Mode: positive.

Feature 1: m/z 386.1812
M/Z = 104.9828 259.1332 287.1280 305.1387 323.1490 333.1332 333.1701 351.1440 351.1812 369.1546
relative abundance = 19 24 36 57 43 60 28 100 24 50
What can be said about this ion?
Likely formula C18H24O8 ([M+NH4]+, ion C18H28NO8+). It comes off at 313 s.
Peak formulas, by exact mass: 104.9828: C2HO5+; 259.1332: C16H19O3+; 287.1280: C17H19O4+; 305.1387: C17H21O5+; 323.1490: C17H23O6+; 333.1332: C18H21O6+; 351.1440: C18H23O7+; 369.1546: C18H25O8+

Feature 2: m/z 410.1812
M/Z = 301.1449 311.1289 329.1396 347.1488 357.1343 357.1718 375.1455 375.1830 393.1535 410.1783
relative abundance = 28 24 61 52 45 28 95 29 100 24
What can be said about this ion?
Likely formula C20H24O8 ([M+NH4]+, ion C20H28NO8+). It comes off at 308 s.
Peak formulas, by exact mass: 311.1289: C19H19O4+; 329.1396: C19H21O5+; 347.1488: C19H23O6+; 357.1343: C20H21O6+; 393.1535: C20H25O8+; 410.1783: C20H28NO8+ precursor

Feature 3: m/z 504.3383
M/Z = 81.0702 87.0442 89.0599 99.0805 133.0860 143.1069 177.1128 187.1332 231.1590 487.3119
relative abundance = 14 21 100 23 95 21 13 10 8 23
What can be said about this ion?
Likely formula C22H46O11 ([M+NH4]+, ion C22H50NO11+). Class: Organooxygen compounds. It comes off at 314 s.
Peak formulas, by exact mass: 81.0702: C6H9+; 87.0442: C4H7O2+; 89.0599: C4H9O2+; 99.0805: C6H11O+; 133.0860: C6H13O3+; 143.1069: C8H15O2+; 177.1128: C8H17O4+; 187.1332: C10H19O3+; 231.1590: C12H23O4+; 487.3119: C22H47O11+

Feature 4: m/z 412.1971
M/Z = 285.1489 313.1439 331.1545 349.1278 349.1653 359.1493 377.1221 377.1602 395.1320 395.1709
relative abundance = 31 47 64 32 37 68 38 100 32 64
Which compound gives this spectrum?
Likely formula C20H26O8 ([M+NH4]+, ion C20H30NO8+). It comes off at 307 s.
Peak formulas, by exact mass: 285.1489: C18H21O3+; 313.1439: C19H21O4+; 331.1545: C19H23O5+; 349.1278: C18H21O7+; 349.1653: C19H25O6+; 359.1493: C20H23O6+; 377.1602: C20H25O7+; 395.1709: C20H27O8+

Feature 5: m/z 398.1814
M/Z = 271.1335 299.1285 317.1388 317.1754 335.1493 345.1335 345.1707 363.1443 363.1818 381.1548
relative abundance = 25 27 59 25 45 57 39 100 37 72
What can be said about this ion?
Likely formula C19H24O8 ([M+NH4]+, ion C19H28NO8+). It comes off at 316 s.
Peak formulas, by exact mass: 271.1335: C17H19O3+; 299.1285: C18H19O4+; 317.1388: C18H21O5+; 335.1493: C18H23O6+; 345.1335: C19H21O6+; 363.1443: C19H23O7+; 381.1548: C19H25O8+

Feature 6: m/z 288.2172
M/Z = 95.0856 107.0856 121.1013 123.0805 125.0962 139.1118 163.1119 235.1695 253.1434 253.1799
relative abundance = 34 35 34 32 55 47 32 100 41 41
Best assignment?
Likely formula C15H26O4 ([M+NH4]+, ion C15H30NO4+). It comes off at 315 s.
Peak formulas, by exact mass: 95.0856: C7H11+; 107.0856: C8H11+; 121.1013: C9H13+; 123.0805: C8H11O+; 125.0962: C8H13O+; 139.1118: C9H15O+; 235.1695: C15H23O2+; 253.1799: C15H25O3+

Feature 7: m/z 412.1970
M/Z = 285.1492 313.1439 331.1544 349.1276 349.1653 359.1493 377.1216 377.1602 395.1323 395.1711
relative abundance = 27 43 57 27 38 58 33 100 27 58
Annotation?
Likely formula C20H26O8 ([M+NH4]+, ion C20H30NO8+). It comes off at 314 s.
Peak formulas, by exact mass: 285.1492: C18H21O3+; 313.1439: C19H21O4+; 331.1544: C19H23O5+; 349.1276: C18H21O7+; 349.1653: C19H25O6+; 359.1493: C20H23O6+; 377.1602: C20H25O7+; 395.1711: C20H27O8+

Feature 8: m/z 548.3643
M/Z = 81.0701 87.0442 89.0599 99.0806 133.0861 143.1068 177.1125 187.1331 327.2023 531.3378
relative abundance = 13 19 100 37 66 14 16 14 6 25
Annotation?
Likely formula C24H50O12 ([M+NH4]+, ion C24H54NO12+). Class: Organooxygen compounds. It comes off at 313 s.
Peak formulas, by exact mass: 81.0701: C6H9+; 87.0442: C4H7O2+; 89.0599: C4H9O2+; 99.0806: C6H11O+; 133.0861: C6H13O3+; 143.1068: C8H15O2+; 177.1125: C8H17O4+; 187.1331: C10H19O3+; 327.2023: C14H31O8+; 531.3378: C24H51O12+

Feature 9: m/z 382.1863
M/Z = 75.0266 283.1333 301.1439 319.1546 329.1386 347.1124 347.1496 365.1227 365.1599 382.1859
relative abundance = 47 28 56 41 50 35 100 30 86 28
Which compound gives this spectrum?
Likely formula C19H24O7 ([M+NH4]+, ion C19H28NO7+). It comes off at 310 s.
Peak formulas, by exact mass: 283.1333: C18H19O3+; 301.1439: C18H21O4+; 319.1546: C18H23O5+; 329.1386: C19H21O5+; 347.1496: C19H23O6+; 365.1599: C19H25O7+; 382.1859: C19H28NO7+ precursor

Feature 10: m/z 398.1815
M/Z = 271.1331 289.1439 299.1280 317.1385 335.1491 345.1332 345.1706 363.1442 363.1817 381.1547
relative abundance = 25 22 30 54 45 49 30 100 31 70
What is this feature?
Likely formula C19H24O8 ([M+NH4]+, ion C19H28NO8+). It comes off at 309 s.
Peak formulas, by exact mass: 271.1331: C17H19O3+; 289.1439: C17H21O4+; 299.1280: C18H19O4+; 317.1385: C18H21O5+; 335.1491: C18H23O6+; 345.1332: C19H21O6+; 363.1442: C19H23O7+; 381.1547: C19H25O8+

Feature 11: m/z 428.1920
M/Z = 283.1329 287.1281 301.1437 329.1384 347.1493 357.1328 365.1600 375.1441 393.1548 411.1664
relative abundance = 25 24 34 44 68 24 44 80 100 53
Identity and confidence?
Likely formula C20H26O9 ([M+NH4]+, ion C20H30NO9+). It comes off at 316 s.
Peak formulas, by exact mass: 283.1329: C18H19O3+; 287.1281: C17H19O4+; 301.1437: C18H21O4+; 329.1384: C19H21O5+; 347.1493: C19H23O6+; 357.1328: C20H21O6+; 365.1600: C19H25O7+; 375.1441: C20H23O7+; 393.1548: C20H25O8+; 411.1664: C20H27O9+

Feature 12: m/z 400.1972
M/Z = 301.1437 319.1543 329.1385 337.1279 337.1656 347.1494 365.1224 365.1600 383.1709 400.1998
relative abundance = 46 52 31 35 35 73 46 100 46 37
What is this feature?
Likely formula C19H26O8 ([M+NH4]+, ion C19H30NO8+). It comes off at 309 s.
Peak formulas, by exact mass: 301.1437: C18H21O4+; 319.1543: C18H23O5+; 329.1385: C19H21O5+; 337.1279: C17H21O7+; 337.1656: C18H25O6+; 347.1494: C19H23O6+; 365.1600: C19H25O7+; 383.1709: C19H27O8+; 400.1998: C19H30NO8+ precursor

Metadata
Source given for the study: environmental samples
MS platform: Q Exactive
Preparation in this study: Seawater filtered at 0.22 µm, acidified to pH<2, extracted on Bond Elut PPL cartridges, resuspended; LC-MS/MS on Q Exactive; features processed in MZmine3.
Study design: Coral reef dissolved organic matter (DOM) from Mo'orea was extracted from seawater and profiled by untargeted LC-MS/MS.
Method: Q Exactive LC-MS/MS, PPL extract
Material: seawater DOM (PPL extract)
Setting: coral reef, Mo'orea
Project: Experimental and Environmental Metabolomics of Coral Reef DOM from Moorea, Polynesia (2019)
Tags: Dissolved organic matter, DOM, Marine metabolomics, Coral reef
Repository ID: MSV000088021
